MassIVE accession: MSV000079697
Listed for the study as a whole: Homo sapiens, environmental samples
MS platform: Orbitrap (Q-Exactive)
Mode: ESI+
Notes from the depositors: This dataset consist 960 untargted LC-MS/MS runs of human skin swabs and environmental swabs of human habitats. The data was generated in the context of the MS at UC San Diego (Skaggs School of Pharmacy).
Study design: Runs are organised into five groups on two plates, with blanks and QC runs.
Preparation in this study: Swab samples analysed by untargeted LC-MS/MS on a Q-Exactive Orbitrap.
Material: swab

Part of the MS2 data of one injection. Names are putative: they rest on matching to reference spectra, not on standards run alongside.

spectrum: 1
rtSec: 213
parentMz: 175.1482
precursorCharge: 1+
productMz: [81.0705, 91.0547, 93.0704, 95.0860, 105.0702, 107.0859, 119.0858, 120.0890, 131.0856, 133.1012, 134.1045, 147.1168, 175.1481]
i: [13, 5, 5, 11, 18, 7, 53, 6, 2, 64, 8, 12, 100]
ion: ["C6H9+ (C7H10 lost)", "C7H7+ (C6H12 lost)", "C7H9+ (C6H10 lost)", "C7H11+ (C6H8 lost)", "C8H9+ (C5H10 lost)", "C8H11+ (C5H8 lost)", "C9H11+ (C4H8 lost)", null, null, null, null, "C11H15+ (C2H4 lost)", "C13H19+ (precursor)"]
Call: The ion is C13H19+.
Ranked candidates for C13H20O [M+H-H2O]+: 2,5,5-trimethyl-1,3,6,7-tetrahydronaphthalen-2-ol, CC1(O)CC=C2C(=CCCC2(C)C)C1, p=0.12; CC1=CC2=CC(O)CC(C)(C)C2CC1 (in silico), p=0.03; not listed, p=0.85

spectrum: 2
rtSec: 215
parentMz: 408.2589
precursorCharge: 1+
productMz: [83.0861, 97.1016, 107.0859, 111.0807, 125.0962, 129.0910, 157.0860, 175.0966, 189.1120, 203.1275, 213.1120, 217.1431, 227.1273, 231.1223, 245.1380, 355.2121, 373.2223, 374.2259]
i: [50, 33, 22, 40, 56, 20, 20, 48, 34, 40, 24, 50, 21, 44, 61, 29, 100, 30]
ion: ["C6H11+", "C7H13+", "C8H11+", "C7H11O+", "C8H13O+", "C7H13O2+", "C8H13O3+", "C8H15O4+", "C9H17O4+", "C10H19O4+", "C11H17O4+", "C11H21O4+", null, "C11H19O5+", "C12H21O5+", "C19H31O6+ (2 H2O + NH3 lost)", "C19H33O7+ (H2O + NH3 lost)", null]
Call: Ion C19H38NO8+, likely [M+NH4]+ of C19H34O8; structure open.

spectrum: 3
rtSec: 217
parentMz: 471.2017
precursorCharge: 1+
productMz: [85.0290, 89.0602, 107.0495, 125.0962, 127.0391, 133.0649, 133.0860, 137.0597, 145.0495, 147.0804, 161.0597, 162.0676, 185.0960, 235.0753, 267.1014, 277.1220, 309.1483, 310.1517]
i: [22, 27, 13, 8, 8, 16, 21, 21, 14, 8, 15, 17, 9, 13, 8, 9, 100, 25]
ion: ["C4H5O2+", "C4H9O2+", "C7H7O+", "C8H13O+", "C6H7O3+", "C9H9O+", null, "C8H9O2+", "C6H9O4+", "C10H11O+", "C10H9O2+", "C10H10O2+•", "C13H13O+", "C16H11O2+", "C17H15O3+", "C19H17O2+", "C20H21O3+", null]
Call: Tentative composition C26H31O8+.

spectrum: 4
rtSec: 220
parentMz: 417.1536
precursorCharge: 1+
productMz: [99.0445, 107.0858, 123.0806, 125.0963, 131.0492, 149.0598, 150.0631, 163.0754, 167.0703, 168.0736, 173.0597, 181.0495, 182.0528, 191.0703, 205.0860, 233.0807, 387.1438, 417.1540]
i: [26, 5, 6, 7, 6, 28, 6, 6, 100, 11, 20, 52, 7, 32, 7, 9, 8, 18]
ion: ["C5H7O2+", "C8H11+", "C8H11O+", "C8H13O+", "C9H7O+", "C9H9O2+", null, "C10H11O2+", "C9H11O3+", null, "C11H9O2+", "C9H9O4+", null, "C11H11O3+", "C12H13O3+", "C13H13O4+", "C21H23O7+ (CH2O lost)", "C22H25O8+ (precursor)"]
Call: The ion is C22H25O8+.

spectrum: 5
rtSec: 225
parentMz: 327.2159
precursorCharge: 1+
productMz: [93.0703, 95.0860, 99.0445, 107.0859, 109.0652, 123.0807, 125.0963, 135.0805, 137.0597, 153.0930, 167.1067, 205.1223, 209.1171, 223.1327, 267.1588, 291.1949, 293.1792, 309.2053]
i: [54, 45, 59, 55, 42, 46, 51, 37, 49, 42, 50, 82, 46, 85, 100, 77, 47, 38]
ion: ["C7H9+", "C7H11+", "C5H7O2+", "C8H11+", "C7H9O+", "C8H11O+", "C8H13O+", "C9H11O+", "C8H9O2+", null, "C10H15O2+", null, "C12H17O3+", "C13H19O3+", "C15H23O4+ (C3H8O lost)", "C18H27O3+ (2 H2O lost)", null, "C18H29O4+ (H2O lost)"]
Call: The ion is C18H31O5+.

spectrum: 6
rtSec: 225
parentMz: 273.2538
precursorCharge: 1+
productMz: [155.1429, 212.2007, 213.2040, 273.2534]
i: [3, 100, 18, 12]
ion: [null, "C13H26NO+ (C2H7NO lost)", null, "C15H33N2O2+ (precursor)"]
Call: The ion is C15H33N2O2+.

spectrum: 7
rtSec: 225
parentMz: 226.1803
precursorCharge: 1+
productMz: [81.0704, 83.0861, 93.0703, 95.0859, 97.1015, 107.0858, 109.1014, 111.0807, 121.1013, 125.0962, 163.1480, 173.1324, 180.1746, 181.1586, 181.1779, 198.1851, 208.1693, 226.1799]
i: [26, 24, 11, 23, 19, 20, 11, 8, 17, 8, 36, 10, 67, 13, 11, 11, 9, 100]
ion: ["C6H9+", "C6H11+", "C7H9+", "C7H11+", "C7H13+", "C8H11+", "C8H13+", "C7H11O+", "C9H13+", "C8H13O+", "C12H19+ (CH5NO2 lost)", "C13H17+ (2 H2O + NH3 lost)", "C12H22N+ (CH2O2 lost)", "C12H21O+ (CH3NO lost)", null, null, "C13H22NO+ (H2O lost)", "C13H24NO2+ (precursor)"]
Call: Level 3: related to the [M+H-H2O]+ ion of Brassylic acid, O=C(O)CCCCCCCCCCCC(=O)O, with +HN -O (-0.9840 Da). Ion formula C13H24NO2+. Probably O replaced by NH (such as acid to amide); the site is not known. The link is tentative.

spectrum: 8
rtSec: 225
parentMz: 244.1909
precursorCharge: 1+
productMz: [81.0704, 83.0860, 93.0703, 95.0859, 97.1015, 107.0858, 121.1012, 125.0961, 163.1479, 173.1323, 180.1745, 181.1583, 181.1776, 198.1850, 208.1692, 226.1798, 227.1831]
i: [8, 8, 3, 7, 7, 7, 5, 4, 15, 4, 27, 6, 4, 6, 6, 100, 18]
ion: ["C6H9+", "C6H11+", null, "C7H11+", "C7H13+", "C8H11+", "C9H13+", null, "C12H19+ (CH7NO3 lost)", "C13H17+ (H9NO3 lost)", "C12H22N+ (CH2O2 + H2O lost)", "C12H21O+ (CH5NO2 lost)", null, "C12H24NO+ (CH2O2 lost)", "C13H22NO+ (2 H2O lost)", "C13H24NO2+ (H2O lost)", null]
Call: Ion C13H26NO3+, likely [M+H]+ of C13H25NO3; structure open. Likely class: Fatty Acyls.
Ranked candidates for C13H25NO3 [M+H]+: 13-amino-13-oxotridecanoic acid, NC(=O)CCCCCCCCCCCC(=O)O (in silico), p=0.21; not listed, p=0.79

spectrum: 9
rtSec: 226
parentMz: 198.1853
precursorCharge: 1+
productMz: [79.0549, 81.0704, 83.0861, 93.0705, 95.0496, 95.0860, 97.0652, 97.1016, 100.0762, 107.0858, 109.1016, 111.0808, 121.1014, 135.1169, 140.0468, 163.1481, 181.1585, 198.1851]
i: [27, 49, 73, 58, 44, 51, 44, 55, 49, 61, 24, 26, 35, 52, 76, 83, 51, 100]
ion: ["C6H7+", "C6H9+", "C6H11+", "C7H9+", "C6H7O+", "C7H11+", "C6H9O+", "C7H13+", "C5H10NO+ (C7H14 lost)", "C8H11+ (C4H13NO lost)", "C8H13+ (C4H11NO lost)", "C7H11O+ (C5H13N lost)", "C9H13+ (C3H11NO lost)", "C10H15+ (C2H9NO lost)", null, "C12H19+ (H2O + NH3 lost)", "C12H21O+ (NH3 lost)", "C12H24NO+ (precursor)"]
Call: The ion is C12H24NO+.

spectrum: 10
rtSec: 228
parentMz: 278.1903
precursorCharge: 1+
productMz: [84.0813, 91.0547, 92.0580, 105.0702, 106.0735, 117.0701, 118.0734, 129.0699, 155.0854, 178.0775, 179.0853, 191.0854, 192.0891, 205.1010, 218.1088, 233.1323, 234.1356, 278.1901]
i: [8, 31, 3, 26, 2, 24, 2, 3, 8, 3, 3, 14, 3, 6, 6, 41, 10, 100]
ion: ["C5H10N+", "C7H7+ benzyl/tropylium", null, "C8H9+", null, "C9H9+", null, "C10H9+", "C12H11+", null, "C14H11+ (C6H13N lost)", "C15H11+ (C5H13N lost)", null, "C16H13+ (piece *C=C1c2ccccc2CCc2ccccc21)", "C17H14+•", "C18H17+ (C2H7N lost)", null, "C20H24N+ (precursor)"]
Call: [M+H]+, C20H23N, CN(C)CCC=C1c2ccccc2CCc2ccccc21, Amitriptyline [level 2]. Class: Benzenoids / Dibenzocycloheptenes.

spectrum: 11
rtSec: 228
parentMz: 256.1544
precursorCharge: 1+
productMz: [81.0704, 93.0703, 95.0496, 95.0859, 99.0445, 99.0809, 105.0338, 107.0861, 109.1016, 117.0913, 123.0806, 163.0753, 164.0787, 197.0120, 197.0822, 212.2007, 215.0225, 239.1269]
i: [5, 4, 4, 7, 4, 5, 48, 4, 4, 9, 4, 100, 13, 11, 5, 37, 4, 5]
ion: ["C6H9+", "C7H9+", null, "C7H11+", null, "C6H11O+", "C7H5O+", "C8H11+", "C8H13+", "C6H13O2+", "C8H11O+", "C10H11O2+ (C3H11NO2 lost)", null, null, null, null, null, null]
Call: Ion C13H22NO4+, likely [M+NH4]+ of C13H18O4; structure open. Likely class: Benzene and substituted derivatives.

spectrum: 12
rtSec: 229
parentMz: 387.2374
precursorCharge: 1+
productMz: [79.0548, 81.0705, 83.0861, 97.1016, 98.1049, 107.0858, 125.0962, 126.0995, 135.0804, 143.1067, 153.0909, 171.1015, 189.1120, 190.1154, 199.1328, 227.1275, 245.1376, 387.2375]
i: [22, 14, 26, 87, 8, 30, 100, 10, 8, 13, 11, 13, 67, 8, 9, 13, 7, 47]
ion: ["C6H7+", "C6H9+", "C6H11+", "C7H13+", null, "C8H11+", "C8H13O+", null, "C9H11O+", "C8H15O2+", "C9H13O2+", "C9H15O3+", "C9H17O4+", null, "C11H19O3+", "C12H19O4+", "C12H21O5+", "C20H35O7+ (precursor)"]
Call: The ion is C20H35O7+.
